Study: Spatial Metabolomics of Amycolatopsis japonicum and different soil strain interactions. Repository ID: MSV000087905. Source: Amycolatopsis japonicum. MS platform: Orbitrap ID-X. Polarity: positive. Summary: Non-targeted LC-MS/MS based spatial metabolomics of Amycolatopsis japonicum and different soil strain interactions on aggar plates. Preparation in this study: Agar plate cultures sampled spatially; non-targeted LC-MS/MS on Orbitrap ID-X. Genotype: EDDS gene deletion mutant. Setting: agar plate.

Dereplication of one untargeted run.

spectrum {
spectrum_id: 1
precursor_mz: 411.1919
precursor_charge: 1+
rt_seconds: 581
208.0631   84 C13H8N2O+• | 209.0709   10 C13H9N2O+ | 236.0580   99 C14H8N2O2+• | 237.0660   18 C14H9N2O2+ | 240.0892   11 C14H12N2O2+• | 251.0814   15 C15H11N2O2+ | 253.0609   11 C14H9N2O3+ | 267.0764   9 C15H11N2O3+ | 268.0841   100 C15H12N2O3+• | 333.1595   14 C21H21N2O2+
361.1539   23 C22H21N2O3+ | 393.1806   8 C23H25N2O4+ | 397.1754   20 C22H25N2O5+ | 411.1908   20 C23H27N2O5+ precursor
}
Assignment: The ion is C23H27N2O5+.

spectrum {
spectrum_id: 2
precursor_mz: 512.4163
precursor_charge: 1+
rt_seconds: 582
74.0597   3 | 89.0595   100 C4H9O2+ | 130.0863   18 | 133.0859   63 C6H13O3+ | 177.1125   11 C8H17O4+ | 195.1233   3 | 239.1488   6 C10H23O6+ | 283.1764   17 | 285.2440   5 | 327.2021   40 C14H31O8+
361.1559   4
}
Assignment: C26H58NO8+; most likely C26H54O8 as [M+NH4]+. No structure assigned.
Possible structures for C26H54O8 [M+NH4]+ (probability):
  Dodecylheptaglycol, CCCCCCCCCCCCOCCOCCOCCOCCOCCOCCOCCO 0.30
  CCCCCCCCCCC(C)OCCOCCOCCOCCOCCOCCOCCO (in silico) 0.05
  something else 0.65

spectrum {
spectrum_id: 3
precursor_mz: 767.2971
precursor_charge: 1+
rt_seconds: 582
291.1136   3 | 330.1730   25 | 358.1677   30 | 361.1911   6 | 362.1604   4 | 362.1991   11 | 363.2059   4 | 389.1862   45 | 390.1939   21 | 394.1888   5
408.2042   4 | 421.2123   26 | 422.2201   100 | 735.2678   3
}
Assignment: Unassigned.

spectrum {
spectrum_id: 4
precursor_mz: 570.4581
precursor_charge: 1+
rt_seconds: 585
87.0437   5 C4H7O2+ | 89.0592   100 C4H9O2+ | 133.0855   63 C6H13O3+ | 155.0094   3 | 177.1120   12 C8H17O4+ | 283.1749   4 | 327.2019   4 C14H31O8+ | 328.2921   3 | 371.2274   40 C16H35O9+ | 375.1697   12
407.1963   4
}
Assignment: C29H64NO9+; most likely C29H60O9 as [M+NH4]+. No structure assigned. Class: Organooxygen compounds.
Possible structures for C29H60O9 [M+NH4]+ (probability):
  CCCCCCCCCCCC(C)OCCOCCOCCOCCOCCOCCOCCOCCO 0.26
  CCCCCCCCCCCCCOCCOCCOCCOCCOCCOCCOCCOCCO 0.14
  CCCCCCCCCCC(CC)OCCOCCOCCOCCOCCOCCOCCOCCO (in silico) 0.04
  CCCCCCC(CCCCCC)OCCOCCOCCOCCOCCOCCOCCOCCO (in silico) 0.03
  something else 0.53

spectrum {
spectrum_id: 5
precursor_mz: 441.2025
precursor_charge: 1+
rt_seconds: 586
249.0662   6 C15H9N2O2+ | 251.0453   29 | 269.2673   6 | 289.0612   6 | 299.2586   9 | 300.2618   61 | 331.1444   22 C21H19N2O2+ | 333.1600   26 C21H21N2O2+ | 341.1284   13 C22H17N2O2+ | 351.1701   10 C21H23N2O3+
359.1388   100 C22H19N2O3+ | 377.1496   9 C22H21N2O4+ | 409.1759   15 C23H25N2O5+ | 441.2019   9 C24H29N2O6+ precursor
}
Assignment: C24H29N2O6+; most likely C24H28N2O6 as [M+H]+. No structure assigned. Class: Diazanaphthalenes.

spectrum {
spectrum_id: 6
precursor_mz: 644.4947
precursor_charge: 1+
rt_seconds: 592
87.0443   7 C4H7O2+ | 89.0601   100 C4H9O2+ | 133.0867   61 C6H13O3+ | 177.1134   13 | 221.1410   6 | 283.1762   3 | 334.1663   5 | 371.2303   3 | 415.2581   6 | 459.2840   22
}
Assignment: C32H70NO11+; most likely C32H66O11 as [M+NH4]+. No structure assigned. Class: Organooxygen compounds.
Possible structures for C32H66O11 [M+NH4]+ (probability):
  CCCCCCCCCCCCOCCOCCOCCOCCOCCOCCOCCOCCOCCOCCO 0.37
  CC(C)CC(C)CC(CC(C)C)OCCOCCOCCOCCOCCOCCOCCOCCOCCOCCO 0.06
  CCCCCCCCCCC(C)OCCOCCOCCOCCOCCOCCOCCOCCOCCOCCO (in silico) 0.04
  something else 0.53

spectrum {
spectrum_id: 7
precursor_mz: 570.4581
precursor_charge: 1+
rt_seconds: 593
87.0436   4 C4H7O2+ | 89.0592   100 C4H9O2+ | 133.0855   64 C6H13O3+ | 177.1120   13 C8H17O4+ | 221.1373   3 | 283.1753   4 C12H27O7+ | 327.2019   5 C14H31O8+ | 371.2273   41 C16H35O9+
}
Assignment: C29H64NO9+; most likely C29H60O9 as [M+NH4]+. No structure assigned.
Possible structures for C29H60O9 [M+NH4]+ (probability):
  CCCCCCCCCCCC(C)OCCOCCOCCOCCOCCOCCOCCOCCO 0.26
  CCCCCCCCCCCCCOCCOCCOCCOCCOCCOCCOCCOCCO 0.14
  CCCCCCCCCCC(CC)OCCOCCOCCOCCOCCOCCOCCOCCO (in silico) 0.04
  CCCCCCC(CCCCCC)OCCOCCOCCOCCOCCOCCOCCOCCO (in silico) 0.03
  something else 0.53

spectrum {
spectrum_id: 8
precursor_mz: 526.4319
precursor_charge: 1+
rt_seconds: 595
87.0436   3 | 89.0593   100 | 133.0856   65 | 177.1119   11 | 221.1384   3 | 239.1485   5 C10H23O6+ | 283.1757   5 C12H27O7+ | 299.2583   6 | 327.2016   55 C14H31O8+
}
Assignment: C27H60NO8+; most likely C27H56O8 as [M+NH4]+. No structure assigned.
Possible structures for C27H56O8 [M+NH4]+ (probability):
  CCCCCCCCCCCCCOCCOCCOCCOCCOCCOCCOCCO 0.19
  CCCCCCCCCCCC(C)OCCOCCOCCOCCOCCOCCOCCO (in silico) 0.10
  something else 0.71
